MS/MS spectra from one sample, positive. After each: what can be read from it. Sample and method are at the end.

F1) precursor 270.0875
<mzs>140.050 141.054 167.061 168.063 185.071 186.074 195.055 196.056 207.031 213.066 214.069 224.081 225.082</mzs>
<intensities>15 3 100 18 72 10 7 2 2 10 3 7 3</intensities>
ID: Likely formula C14H11N3O3 ([M+H]+, ion C14H12N3O3+). Likely class: Carboxylic acids and derivatives. Confidence 1.00. Observed at 275 s.
Chance of each structure for C14H11N3O3 [M+H]+: O=C(O)CNC(=O)c1cc2c(cn1)[nH]c1ccccc12 (in silico): 0.09 | O=C(O)CNC(=O)c1nccc2c1[nH]c1ccccc12 (in silico): 0.08 | not listed: 0.83
Peak formulas, by exact mass: 140.050 = C10H6N+ | 167.061 = C11H7N2+ | 185.071 = C11H9N2O+ (C3H3NO2 lost) | 195.055 = C12H7N2O+ (C2H5NO2 lost) | 213.066 = C12H9N2O2+ (C2H3NO lost) | 224.081 = C13H10N3O+ (CH2O2 lost)

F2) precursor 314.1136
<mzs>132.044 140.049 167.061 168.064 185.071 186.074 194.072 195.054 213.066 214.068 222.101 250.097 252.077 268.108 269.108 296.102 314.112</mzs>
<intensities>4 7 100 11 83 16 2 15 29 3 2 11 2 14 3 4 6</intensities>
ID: Likely formula C16H15N3O4 ([M+H]+, ion C16H16N3O4+). Confidence 0.95. Observed at 277 s.
Chance of each structure for C16H15N3O4 [M+H]+: CC(O)C(NC(=O)c1cc2c(cn1)[nH]c1ccccc12)C(=O)O: 0.52 | not listed: 0.48
Peak formulas, by exact mass: 132.044 = C8H6NO+ | 140.049 = C10H6N+ | 167.061 = C11H7N2+ | 185.071 = C11H9N2O+ | 195.054 = C12H7N2O+ | 213.066 = C12H9N2O2+ | 250.097 = C15H12N3O+ (CH2O2 + H2O lost) | 268.108 = C15H14N3O2+ (CH2O2 lost) | 296.102 = C16H14N3O3+ (H2O lost) | 314.112 = C16H16N3O4+ (precursor)

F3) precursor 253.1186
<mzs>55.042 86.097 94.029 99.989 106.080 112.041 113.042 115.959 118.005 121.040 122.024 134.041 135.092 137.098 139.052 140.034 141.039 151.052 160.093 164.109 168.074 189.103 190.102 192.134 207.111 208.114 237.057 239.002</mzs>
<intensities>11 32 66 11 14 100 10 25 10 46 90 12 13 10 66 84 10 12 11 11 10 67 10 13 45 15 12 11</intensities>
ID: Likely formula C12H16N2O4 ([M+H]+, ion C12H17N2O4+). Confidence 0.76. Observed at 292 s.
Peak formulas, by exact mass: 86.097 = C5H12N+ | 94.029 = C5H4NO+ | 112.041 = C5H6NO2+ | 121.040 = C6H5N2O+ | 122.024 = C6H4NO2+ | 135.092 = C8H11N2+ | 137.098 = C9H13O+ | 139.052 = C6H7N2O2+ | 140.034 = C6H6NO3+ | 151.052 = C7H7N2O2+ | 164.109 = C10H14NO+ (C2H3NO3 lost) | 189.103 = C11H13N2O+ (CH2O2 + H2O lost) | 207.111 = C11H15N2O2+ (CH2O2 lost)

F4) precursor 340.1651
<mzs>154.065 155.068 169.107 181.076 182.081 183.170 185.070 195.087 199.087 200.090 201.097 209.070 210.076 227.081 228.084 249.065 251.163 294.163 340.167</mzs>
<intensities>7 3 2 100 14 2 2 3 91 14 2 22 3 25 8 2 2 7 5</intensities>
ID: Likely formula C19H21N3O3 ([M+H]+, ion C19H22N3O3+). Confidence 0.91. Observed at 298 s.
Chance of each structure for C19H21N3O3 [M+H]+: CCC(C)C(NC(=O)c1cc2c([nH]c3ccccc32)c(C)n1)C(=O)O: 0.34 | Cc1nc(C(=O)NC(CC(C)C)C(=O)O)cc2c1[nH]c1ccccc12: 0.23 | not listed: 0.43
Peak formulas, by exact mass: 154.065 = C11H8N+ | 181.076 = C12H9N2+ | 199.087 = C12H11N2O+ | 209.070 = C13H9N2O+ | 227.081 = C13H11N2O2+ | 294.163 = C18H20N3O+ (CH2O2 lost) | 340.167 = C19H22N3O3+ (precursor)

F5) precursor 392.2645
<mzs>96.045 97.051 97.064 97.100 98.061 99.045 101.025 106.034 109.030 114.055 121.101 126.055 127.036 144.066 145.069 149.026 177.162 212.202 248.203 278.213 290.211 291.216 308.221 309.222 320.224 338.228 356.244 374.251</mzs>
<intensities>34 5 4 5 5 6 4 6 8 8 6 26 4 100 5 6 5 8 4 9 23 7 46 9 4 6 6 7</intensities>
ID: Likely formula C19H37NO7 ([M+H]+, ion C19H38NO7+). Confidence 0.95. Observed at 300 s.
Chance of each structure for C19H37NO7 [M+H]+: CCCCCCCCCCC(O)CC(=O)NC1C(O)OC(CO)C(O)C1O (in silico): 0.11 | CCCCCCCCCCCCOC(=O)NC1C(O)OC(CO)C(O)C1O: 0.04 | CCCCCCCCCCC(O)CC(=O)NC(C=O)C(O)C(O)C(O)CO (in silico): 0.03 | not listed: 0.82
Peak formulas, by exact mass: 96.045 = C5H6NO+ | 97.100 = C7H13+ | 98.061 = C5H8NO+ | 99.045 = C5H7O2+ | 101.025 = C4H5O3+ | 109.030 = C6H5O2+ | 114.055 = C5H8NO2+ | 121.101 = C9H13+ | 126.055 = C6H8NO2+ | 144.066 = C6H10NO3+ | 177.162 = C13H21+ | 212.202 = C13H26NO+ | 278.213 = C17H28NO2+ | 290.211 = C18H28NO2+ | 308.221 = C18H30NO3+ (CH8O4 lost) | 320.224 = C19H30NO3+ (H8O4 lost) | 356.244 = C19H34NO5+ (2 H2O lost) | 374.251 = C19H36NO6+ (H2O lost)

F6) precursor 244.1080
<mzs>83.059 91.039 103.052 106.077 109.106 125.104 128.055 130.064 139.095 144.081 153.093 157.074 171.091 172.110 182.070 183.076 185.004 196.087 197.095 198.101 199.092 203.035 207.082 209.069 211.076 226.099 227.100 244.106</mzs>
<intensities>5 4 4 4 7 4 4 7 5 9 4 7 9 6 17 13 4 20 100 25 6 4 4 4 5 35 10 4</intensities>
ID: Likely formula C13H13N3O2 ([M+H]+, ion C13H14N3O2+). Confidence 0.75. Observed at 303 s.
Peak formulas, by exact mass: 83.059 = C4H7N2+ | 130.064 = C9H8N+ | 144.081 = C10H10N+ | 171.091 = C11H11N2+ (C2H3NO2 lost) | 172.110 = C12H14N+ (CN2O2 lost) | 182.070 = C11H8N3+ (C2H6O2 lost) | 196.087 = C12H10N3+ (CH4O2 lost) | 209.069 = C13H9N2O+ (H2O + NH3 lost) | 226.099 = C13H12N3O+ (H2O lost) | 244.106 = C13H14N3O2+ (precursor)

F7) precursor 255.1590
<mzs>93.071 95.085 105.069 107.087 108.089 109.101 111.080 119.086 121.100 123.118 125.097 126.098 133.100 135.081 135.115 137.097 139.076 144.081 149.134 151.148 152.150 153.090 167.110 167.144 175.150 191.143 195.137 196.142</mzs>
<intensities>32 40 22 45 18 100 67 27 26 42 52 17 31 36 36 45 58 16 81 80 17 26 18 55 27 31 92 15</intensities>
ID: Composition C14H23O4+; not identified further. Confidence 1.00. Observed at 308 s.
Peak formulas, by exact mass: 93.071 = C7H9+ | 95.085 = C7H11+ | 105.069 = C8H9+ | 107.087 = C8H11+ | 109.101 = C8H13+ | 111.080 = C7H11O+ | 119.086 = C9H11+ | 121.100 = C9H13+ | 123.118 = C9H15+ | 125.097 = C8H13O+ | 133.100 = C10H13+ | 135.081 = C9H11O+ | 137.097 = C9H13O+ | 139.076 = C8H11O2+ | 149.134 = C11H17+ | 151.148 = C11H19+ | 153.090 = C9H13O2+ | 167.144 = C11H19O+ (C3H4O3 lost) | 175.150 = C13H19+ (CH4O4 lost) | 191.143 = C13H19O+ (CH2O2 + H2O lost) | 195.137 = C12H19O2+ (C2H4O2 lost)

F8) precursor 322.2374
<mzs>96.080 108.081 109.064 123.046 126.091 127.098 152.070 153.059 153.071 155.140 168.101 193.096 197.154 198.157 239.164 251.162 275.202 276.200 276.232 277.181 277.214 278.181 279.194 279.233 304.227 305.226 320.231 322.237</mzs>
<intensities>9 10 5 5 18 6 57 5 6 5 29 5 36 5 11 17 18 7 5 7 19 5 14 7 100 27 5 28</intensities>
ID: Composition C19H32NO3+; not identified further. Confidence 0.99. Observed at 319 s.
Peak formulas, by exact mass: 96.080 = C6H10N+ | 108.081 = C7H10N+ | 109.064 = C7H9O+ | 123.046 = C7H7O2+ | 126.091 = C7H12NO+ | 152.070 = C8H10NO2+ | 168.101 = C9H14NO2+ | 197.154 = C12H21O2+ | 239.164 = C14H23O3+ (C5H9N lost) | 251.162 = C15H23O3+ (C4H9N lost) | 275.202 = C18H27O2+ (CH5NO lost) | 276.232 = C18H30NO+ (CH2O2 lost) | 277.181 = C17H25O3+ (C2H7N lost) | 277.214 = C18H29O2+ (CH3NO lost) | 279.194 = C17H27O3+ (C2H5N lost) | 279.233 = C18H31O2+ (HNCO lost) | 304.227 = C19H30NO2+ (H2O lost)

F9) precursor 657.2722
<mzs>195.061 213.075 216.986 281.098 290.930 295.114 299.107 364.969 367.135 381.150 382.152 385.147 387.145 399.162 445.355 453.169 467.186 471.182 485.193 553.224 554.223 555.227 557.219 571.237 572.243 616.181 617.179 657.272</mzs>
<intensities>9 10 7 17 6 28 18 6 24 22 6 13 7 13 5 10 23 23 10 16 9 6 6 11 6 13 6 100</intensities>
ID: Likely formula C29H46O15 ([M+Na]+, ion C29H46NaO15+). Likely class: Carboxylic acids and derivatives. Confidence 0.93. Observed at 334 s.
Chance of each structure for C29H46O15 [M+Na]+: COC(=O)CC(C)OC(=O)CC(C)OC(=O)CC(C)OC(=O)CC(C)OC(=O)CC(C)OC(=O)CC(C)OC(=O)CC(C)O (in silico): 0.14 | not listed: 0.86
Peak formulas, by exact mass: 195.061 = C8H12NaO4+ | 381.150 = C17H26NaO8+ | 453.169 = C20H30NaO10+ | 467.186 = C21H32NaO10+ | 657.272 = C29H46NaO15+ (precursor)

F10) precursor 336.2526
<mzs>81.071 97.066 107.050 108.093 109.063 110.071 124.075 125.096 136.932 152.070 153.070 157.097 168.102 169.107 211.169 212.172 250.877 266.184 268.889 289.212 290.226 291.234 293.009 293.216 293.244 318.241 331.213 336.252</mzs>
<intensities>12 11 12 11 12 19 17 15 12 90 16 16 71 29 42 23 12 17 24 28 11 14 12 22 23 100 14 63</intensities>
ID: Composition C20H34NO3+; not identified further. Confidence 0.94. Observed at 336 s.
Peak formulas, by exact mass: 81.071 = C6H9+ | 97.066 = C6H9O+ | 107.050 = C7H7O+ | 109.063 = C7H9O+ | 124.075 = C7H10NO+ | 125.096 = C8H13O+ | 152.070 = C8H10NO2+ | 153.070 = C12H9+ | 168.102 = C9H14NO2+ | 211.169 = C13H23O2+ | 291.234 = C19H31O2+ (CH3NO lost) | 318.241 = C20H32NO2+ (H2O lost) | 336.252 = C20H34NO3+ (precursor)

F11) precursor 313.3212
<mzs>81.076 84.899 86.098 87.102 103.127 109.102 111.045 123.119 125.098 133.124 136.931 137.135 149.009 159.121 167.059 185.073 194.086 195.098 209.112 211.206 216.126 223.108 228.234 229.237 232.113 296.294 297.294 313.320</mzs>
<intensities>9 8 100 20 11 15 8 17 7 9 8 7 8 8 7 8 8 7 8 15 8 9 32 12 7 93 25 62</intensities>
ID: Likely formula C19H40N2O ([M+H]+, ion C19H41N2O+). Confidence 0.96. Observed at 351 s.
Peak formulas, by exact mass: 86.098 = C5H12N+ | 109.102 = C8H13+ | 123.119 = C9H15+ | 125.098 = C8H13O+ | 211.206 = C14H27O+ | 228.234 = C14H30NO+ (C5H11N lost) | 296.294 = C19H38NO+ (NH3 lost) | 313.320 = C19H41N2O+ (precursor)

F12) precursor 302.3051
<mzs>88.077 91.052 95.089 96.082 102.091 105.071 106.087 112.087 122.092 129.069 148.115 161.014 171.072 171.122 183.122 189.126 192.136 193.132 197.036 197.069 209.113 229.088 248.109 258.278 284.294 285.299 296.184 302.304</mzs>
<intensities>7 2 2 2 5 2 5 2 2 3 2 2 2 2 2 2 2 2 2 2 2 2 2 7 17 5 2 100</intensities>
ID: Composition C18H40NO2+; not identified further. Confidence 0.96. Observed at 356 s.
Chance of each structure for C18H36O2 [M+NH4]+: stearic acid, CCCCCCCCCCCCCCCCCC(=O)O: 0.13 | not listed: 0.87
Peak formulas, by exact mass: 88.077 = C4H10NO+ | 96.082 = C6H10N+ | 102.091 = C5H12NO+ | 106.087 = C4H12NO2+ | 258.278 = C16H36NO+ (C2H4O lost) | 284.294 = C18H38NO+ (H2O lost) | 302.304 = C18H40NO2+ (precursor)

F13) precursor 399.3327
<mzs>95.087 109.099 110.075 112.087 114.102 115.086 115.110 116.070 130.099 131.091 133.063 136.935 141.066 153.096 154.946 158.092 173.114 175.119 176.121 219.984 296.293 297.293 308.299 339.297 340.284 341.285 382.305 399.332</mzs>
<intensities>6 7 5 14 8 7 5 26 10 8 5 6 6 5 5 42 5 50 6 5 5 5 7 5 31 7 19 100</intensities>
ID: Composition C21H43N4O3+; not identified further. Confidence 1.00. Observed at 359 s.
Peak formulas, by exact mass: 95.087 = C7H11+ | 112.087 = C5H10N3+ | 114.102 = C5H12N3+ | 115.086 = C5H11N2O+ | 116.070 = C5H10NO2+ | 141.066 = C6H9N2O2+ | 158.092 = C6H12N3O2+ | 175.119 = C6H15N4O2+ | 296.293 = C19H38NO+ | 297.293 = C18H37N2O+ | 339.297 = C20H39N2O2+ (CH4N2O lost) | 340.284 = C20H38NO3+ (CH5N3 lost) | 382.305 = C21H40N3O3+ (NH3 lost) | 399.332 = C21H43N4O3+ (precursor)

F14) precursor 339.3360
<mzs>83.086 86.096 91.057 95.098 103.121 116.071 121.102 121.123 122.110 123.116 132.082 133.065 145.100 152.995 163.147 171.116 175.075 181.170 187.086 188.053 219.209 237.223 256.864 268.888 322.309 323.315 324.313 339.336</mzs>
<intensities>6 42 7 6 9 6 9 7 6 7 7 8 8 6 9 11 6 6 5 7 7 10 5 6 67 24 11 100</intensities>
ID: Likely formula C21H42N2O ([M+H]+, ion C21H43N2O+). Confidence 0.79. Observed at 362 s.
Peak formulas, by exact mass: 83.086 = C6H11+ | 86.096 = C5H12N+ | 121.102 = C9H13+ | 123.116 = C9H15+ | 145.100 = C11H13+ | 163.147 = C12H19+ | 181.170 = C11H21N2+ | 237.223 = C16H29O+ | 322.309 = C21H40NO+ (NH3 lost) | 339.336 = C21H43N2O+ (precursor)

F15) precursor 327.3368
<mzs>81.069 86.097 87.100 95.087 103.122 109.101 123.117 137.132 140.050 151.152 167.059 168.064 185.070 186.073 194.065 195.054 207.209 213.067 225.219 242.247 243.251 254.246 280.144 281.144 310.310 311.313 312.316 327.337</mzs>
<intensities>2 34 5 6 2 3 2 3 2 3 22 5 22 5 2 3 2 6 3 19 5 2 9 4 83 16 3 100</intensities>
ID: Likely formula C20H42N2O ([M+H]+, ion C20H43N2O+). Confidence 0.94. Observed at 363 s.
Peak formulas, by exact mass: 86.097 = C5H12N+ | 95.087 = C7H11+ | 242.247 = C15H32NO+ (C5H11N lost) | 310.310 = C20H40NO+ (NH3 lost) | 327.337 = C20H43N2O+ (precursor)

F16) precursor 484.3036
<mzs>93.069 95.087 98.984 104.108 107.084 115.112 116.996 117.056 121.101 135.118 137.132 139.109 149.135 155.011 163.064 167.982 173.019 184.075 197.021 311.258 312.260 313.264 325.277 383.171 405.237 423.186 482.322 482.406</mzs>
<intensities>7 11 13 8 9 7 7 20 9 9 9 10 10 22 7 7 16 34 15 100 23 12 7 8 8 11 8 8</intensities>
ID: Composition C22H47NO8P+; not identified further. This ion alone may not settle the call. Confidence 0.91. Observed at 368 s.
Peak formulas, by exact mass: 93.069 = C7H9+ | 95.087 = C7H11+ | 98.984 = H4O4P+ | 104.108 = C5H14NO+ | 107.084 = C8H11+ | 115.112 = C7H15O+ | 117.056 = C5H9O3+ | 121.101 = C9H13+ | 135.118 = C10H15+ | 137.132 = C10H17+ | 149.135 = C11H17+ | 173.019 = C3H10O6P+ | 197.021 = C5H10O6P+ | 311.258 = C19H35O3+ | 325.277 = C20H37O3+

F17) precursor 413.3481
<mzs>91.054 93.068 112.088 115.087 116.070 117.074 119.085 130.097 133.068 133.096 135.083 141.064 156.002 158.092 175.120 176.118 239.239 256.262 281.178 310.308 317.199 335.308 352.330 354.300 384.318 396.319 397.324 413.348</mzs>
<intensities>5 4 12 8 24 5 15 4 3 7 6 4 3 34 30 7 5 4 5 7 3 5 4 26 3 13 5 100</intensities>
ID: C22H44N4O3, [M+H]+: C16:0 N-Acyl Arginine or an isomer (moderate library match). CCCCCCCCCCCCCCCC(=O)NC(CCCN=C(N)N)C(=O)O Chain isomers are possible. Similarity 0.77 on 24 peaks. Observed at 378 s.
Peak formulas, by exact mass: 115.087 = C5H11N2O+ | 116.070 = C5H10NO2+ | 130.097 = C5H12N3O+ | 133.096 = C5H13N2O2+ | 141.064 = C6H9N2O2+ | 158.092 = C6H12N3O2+ | 175.120 = C6H15N4O2+ | 176.118 = C10H14N3+ | 239.239 = C16H31O+ | 256.262 = C16H34NO+ | 310.308 = C20H40NO+ | 335.308 = C21H39N2O+ (CH6N2O2 lost) | 352.330 = C21H42N3O+ (CH3NO2 lost) | 354.300 = C21H40NO3+ (CH5N3 lost) | 396.319 = C22H42N3O3+ (NH3 lost) | 413.348 = C22H45N4O3+ (precursor)

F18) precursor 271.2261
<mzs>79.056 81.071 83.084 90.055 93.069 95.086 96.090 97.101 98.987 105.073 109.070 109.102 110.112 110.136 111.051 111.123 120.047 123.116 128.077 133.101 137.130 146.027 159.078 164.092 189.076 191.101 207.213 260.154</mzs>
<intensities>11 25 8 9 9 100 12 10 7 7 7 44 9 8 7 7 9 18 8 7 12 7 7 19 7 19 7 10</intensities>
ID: Composition C16H31O3+; not identified further. Confidence 0.90. Observed at 380 s.
Peak formulas, by exact mass: 81.071 = C6H9+ | 83.084 = C6H11+ | 93.069 = C7H9+ | 95.086 = C7H11+ | 97.101 = C7H13+ | 109.102 = C8H13+ | 123.116 = C9H15+ | 133.101 = C10H13+ | 207.213 = C15H27+ (CH2O2 + H2O lost)

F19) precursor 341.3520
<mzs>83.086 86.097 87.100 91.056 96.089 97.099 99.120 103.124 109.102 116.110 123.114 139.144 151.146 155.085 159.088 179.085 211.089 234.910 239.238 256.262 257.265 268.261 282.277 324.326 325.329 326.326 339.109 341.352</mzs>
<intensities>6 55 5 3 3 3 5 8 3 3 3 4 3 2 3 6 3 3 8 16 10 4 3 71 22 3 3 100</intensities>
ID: Likely formula C21H44N2O ([M+H]+, ion C21H45N2O+). Confidence 0.96. Observed at 387 s.
Peak formulas, by exact mass: 83.086 = C6H11+ | 86.097 = C5H12N+ | 91.056 = C7H7+ | 103.124 = C5H15N2+ | 151.146 = C11H19+ | 239.238 = C16H31O+ | 256.262 = C16H34NO+ (C5H11N lost) | 268.261 = C17H34NO+ (C4H11N lost) | 324.326 = C21H42NO+ (NH3 lost) | 341.352 = C21H45N2O+ (precursor)

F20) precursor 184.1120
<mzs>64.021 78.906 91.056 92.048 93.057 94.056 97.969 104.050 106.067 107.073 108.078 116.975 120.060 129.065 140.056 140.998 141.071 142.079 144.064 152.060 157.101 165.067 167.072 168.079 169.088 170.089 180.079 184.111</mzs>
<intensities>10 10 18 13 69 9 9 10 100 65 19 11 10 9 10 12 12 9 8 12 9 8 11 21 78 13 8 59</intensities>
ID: Likely formula C13H13N ([M+H]+, ion C13H14N+). Confidence 0.99. Observed at 388 s.
Chance of each structure: 3-Methyl-N-phenylaniline, Cc1cccc(Nc2ccccc2)c1 as [M+H]+: 0.32 | 1-(3-methylphenyl)azepine, Cc1cccc(N2C=CC=CC=C2)c1 as [M+H]+: 0.11 | 3,5-dimethyl-1-phenylpyridin-1-ium, Cc1cc(C)c[n+](-c2ccccc2)c1 as [M]+: 0.06 | 4-methyl-N-phenylaniline, Cc1ccc(Nc2ccccc2)cc1 as [M+H]+: 0.06 | not listed: 0.45
Peak formulas, by exact mass: 91.056 = C7H7+ (C6H7N lost) | 92.048 = C6H6N+ (C7H8 lost) | 104.050 = C7H6N+ (C6H8 lost) | 106.067 = C7H8N+ (C6H6 lost) | 141.071 = C11H9+ (C2H5N lost) | 157.101 = C12H13+ (HCN lost) | 184.111 = C13H14N+ (precursor)

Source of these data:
Source given for the study: environmental samples
MS platform: maXis
Preparation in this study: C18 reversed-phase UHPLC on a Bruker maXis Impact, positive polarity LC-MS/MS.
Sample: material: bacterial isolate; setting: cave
Project: Cave Bacteria Metabolic Profiling
Keywords: Cave Bacteria
Accession: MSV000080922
